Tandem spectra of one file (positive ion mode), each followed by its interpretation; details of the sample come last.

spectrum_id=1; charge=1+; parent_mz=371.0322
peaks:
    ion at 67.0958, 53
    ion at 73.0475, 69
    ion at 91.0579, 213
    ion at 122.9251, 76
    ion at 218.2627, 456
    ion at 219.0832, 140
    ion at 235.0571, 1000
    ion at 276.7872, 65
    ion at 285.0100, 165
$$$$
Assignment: Not annotated. Elutes at 52 s.

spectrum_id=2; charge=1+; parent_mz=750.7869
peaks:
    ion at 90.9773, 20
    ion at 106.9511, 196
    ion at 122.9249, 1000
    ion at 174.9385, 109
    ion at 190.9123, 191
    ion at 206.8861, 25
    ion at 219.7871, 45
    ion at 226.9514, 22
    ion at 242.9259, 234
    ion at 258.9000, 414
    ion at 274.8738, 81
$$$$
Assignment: No confident match or formula. Elutes at 53 s.

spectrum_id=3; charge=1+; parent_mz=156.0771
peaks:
    ion at 74.0972, 90
    ion at 83.0611, 41 [C4H7N2+ loss of C2H3NO2]
    ion at 93.0454, 26 [C5H5N2+ loss of CH5NO2]
    ion at 95.0610, 65 [C5H7N2+ loss of CH3NO2]
    ion at 110.0718, 1000 [C5H8N3+ histidine immonium]
    ion at 130.0632, 87
    ion at 156.0769, 131 [precursor]
$$$$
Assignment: [M+H]+ of histidine (C6H9N3O2); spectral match. NC(Cc1c[nH]cn1)C(=O)O. Class: Organic acids and derivatives / Carboxylic acids and derivatives. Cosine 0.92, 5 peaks. Elutes at 54 s.

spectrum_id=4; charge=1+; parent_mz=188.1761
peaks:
    ion at 58.0659, 104 [C3H8N+]
    ion at 72.0452, 44 [C3H6NO+]
    ion at 72.0815, 1000 [C4H10N+]
    ion at 84.0815, 26 [C5H10N+]
    ion at 100.0763, 778 [C5H10NO+ loss of C4H12N2]
    ion at 112.1126, 72 [C7H14N+ loss of C2H8N2O]
    ion at 114.0918, 199 [C6H12NO+ loss of C3H10N2]
    ion at 117.1027, 73 [C5H13N2O+ loss of C4H9N]
    ion at 131.1182, 33 [C6H15N2O+ loss of C3H7N]
    ion at 171.1495, 469 [C9H19N2O+ loss of NH3]
    ion at 188.1761, 397 [precursor]
$$$$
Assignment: C9H21N3O, seen as [M+H]+. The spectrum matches N1-Acetylspermidine, CC(=O)NCCCNCCCCN (MSI level 2). Class: Organic acids and derivatives > Carboximidic acids and derivatives. Elutes at 55 s.

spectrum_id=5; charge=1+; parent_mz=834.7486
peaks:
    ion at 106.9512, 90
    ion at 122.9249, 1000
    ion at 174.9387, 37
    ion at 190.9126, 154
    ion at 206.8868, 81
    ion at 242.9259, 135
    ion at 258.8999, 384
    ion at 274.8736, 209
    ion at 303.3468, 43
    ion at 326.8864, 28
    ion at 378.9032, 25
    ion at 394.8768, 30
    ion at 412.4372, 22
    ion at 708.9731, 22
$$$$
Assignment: No annotation. Elutes at 55 s.

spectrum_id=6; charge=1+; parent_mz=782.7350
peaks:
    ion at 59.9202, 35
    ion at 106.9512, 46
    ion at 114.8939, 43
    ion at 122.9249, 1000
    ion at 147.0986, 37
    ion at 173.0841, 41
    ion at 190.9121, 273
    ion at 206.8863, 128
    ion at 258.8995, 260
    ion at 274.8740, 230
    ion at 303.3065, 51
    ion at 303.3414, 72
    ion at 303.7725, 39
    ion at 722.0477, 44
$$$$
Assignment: No annotation. Elutes at 56 s.

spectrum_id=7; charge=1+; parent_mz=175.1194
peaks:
    ion at 60.0564, 563
    ion at 70.0658, 1000 [C4H8N+]
    ion at 72.0815, 58 [C4H10N+]
    ion at 112.0874, 62 [C5H10N3+ loss of CH5NO2]
    ion at 116.0710, 460 [C5H10NO2+ loss of CH5N3]
    ion at 130.0978, 188 [C5H12N3O+ loss of CH3NO]
    ion at 157.1087, 22 [C6H13N4O+ loss of H2O]
    ion at 158.0927, 133 [C6H12N3O2+ loss of NH3]
    ion at 175.1192, 390 [precursor]
$$$$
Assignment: Neutral formula C6H14N4O2 ([M+H]+); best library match Arginine, SMILES N=C(N)NCCCC(N)C(=O)O. (Carboxylic acids and derivatives). Elutes at 57 s.

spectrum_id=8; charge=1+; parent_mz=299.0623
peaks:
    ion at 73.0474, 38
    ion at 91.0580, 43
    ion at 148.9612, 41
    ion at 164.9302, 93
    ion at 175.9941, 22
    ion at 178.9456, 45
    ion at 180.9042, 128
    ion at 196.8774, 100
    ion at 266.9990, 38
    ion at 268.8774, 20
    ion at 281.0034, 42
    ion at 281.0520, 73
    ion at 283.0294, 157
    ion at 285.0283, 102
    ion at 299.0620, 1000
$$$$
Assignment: Unassigned. Elutes at 59 s.

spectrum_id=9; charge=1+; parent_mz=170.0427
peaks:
    ion at 92.0501, 350
    ion at 93.0578, 275
    ion at 114.1284, 73
    ion at 124.0507, 110
    ion at 152.0321, 1000 [C5H7NNaO3+ loss of H2O]
    ion at 152.0715, 148
    ion at 170.0426, 331 [precursor]
$$$$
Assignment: [M+Na]+ of C5H9NO4: glutamic acid, NC(CCC(=O)O)C(=O)O. Likely class: Carboxylic acids and derivatives. (p = 0.90). Elutes at 59 s.
Structure candidates for C5H9NO4 [M+Na]+, most likely first: glutamic acid, NC(CCC(=O)O)C(=O)O (0.90); none of these (0.10)

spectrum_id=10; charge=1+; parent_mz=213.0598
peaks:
    ion at 70.0658, 32
    ion at 97.8976, 22
    ion at 110.0218, 31
    ion at 122.0715, 23
    ion at 124.9379, 34
    ion at 126.0379, 34
    ion at 127.0480, 436 [C3H8N2NaO2+ loss of C2H2N2O2]
    ion at 152.0433, 113 [C4H7N3NaO2+ loss of CH3NO2]
    ion at 153.0274, 124 [C4H6N2NaO3+ loss of CH4N2O]
    ion at 170.0539, 1000 [C4H9N3NaO3+ loss of HNCO]
    ion at 196.0330, 186 [C5H7N3NaO4+ loss of NH3]
    ion at 207.9772, 23
    ion at 213.0600, 296 [precursor]
$$$$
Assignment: Ion C5H10N4NaO4+, likely [M+Na]+ of C5H10N4O4; structure open. Likely class: Carboxylic acids and derivatives. (p = 0.99). Elutes at 60 s.
Structure candidates for C5H10N4O4 [M+Na]+, most likely first: 2,3-bis(carbamoylamino)propanoic acid, NC(=O)NCC(NC(N)=O)C(=O)O (in silico) (0.15); NC(=O)N(CC(N)C(=O)O)C(N)=O (in silico) (0.07); none of these (0.78)

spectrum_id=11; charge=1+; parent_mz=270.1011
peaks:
    ion at 56.0503, 243 [C3H6N+]
    ion at 69.0342, 28
    ion at 72.0813, 66 [C4H10N+]
    ion at 88.0222, 550 [C3H6NS+]
    ion at 90.9576, 24
    ion at 99.0446, 57 [C5H7O2+]
    ion at 102.0554, 49 [C4H8NO2+]
    ion at 110.0716, 25
    ion at 134.0274, 1000 [C4H8NO2S+]
    ion at 136.0426, 30
    ion at 152.1044, 23
    ion at 182.9365, 26
    ion at 224.1023, 37
    ion at 270.1022, 91 [precursor]
$$$$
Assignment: Ion C9H20NO6S+, likely [M+H]+ of C9H19NO6S; structure open. Likely class: Carboxylic acids and derivatives. (p = 0.98). Elutes at 61 s.
Structure candidates for C9H19NO6S [M+H]+, most likely first: NC(CCSCC(O)C(O)C(O)CO)C(=O)O (in silico) (0.18); none of these (0.82)

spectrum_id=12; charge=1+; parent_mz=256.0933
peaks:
    ion at 95.0607, 42 [C5H7N2+]
    ion at 101.0237, 66 [C4H5O3+]
    ion at 110.0718, 1000 [C5H8N3+]
    ion at 113.0238, 158 [C5H5O3+]
    ion at 156.0772, 269 [C6H10N3O2+]
    ion at 192.0767, 69 [C9H10N3O2+ loss of CH2O2 + H2O]
    ion at 210.0874, 171 [C9H12N3O3+ loss of CH2O2]
    ion at 224.8056, 36
    ion at 238.0833, 59 [C10H12N3O4+ loss of H2O]
    ion at 256.0928, 89 [precursor]
$$$$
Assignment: Ion C10H14N3O5+, likely [M+H]+ of C10H13N3O5; structure open. Likely class: Carboxylic acids and derivatives. (p = 0.99). Elutes at 62 s.
Structure candidates for C10H13N3O5 [M+H]+, most likely first: O=C(O)CCC(=O)NC(Cc1cnc[nH]1)C(=O)O (in silico) (0.10); none of these (0.90)

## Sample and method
Sample origin: Escherichia coli
MS platform: Q Exactive HF
Extract: 20% methanol
Genotype: cutA knockout
Treatment: CutA protein flow injection
Data set: Native metabolomics of E.coli CutA with cell extracts of E.coli and S.elongatus WT and deltaCutA
MassIVE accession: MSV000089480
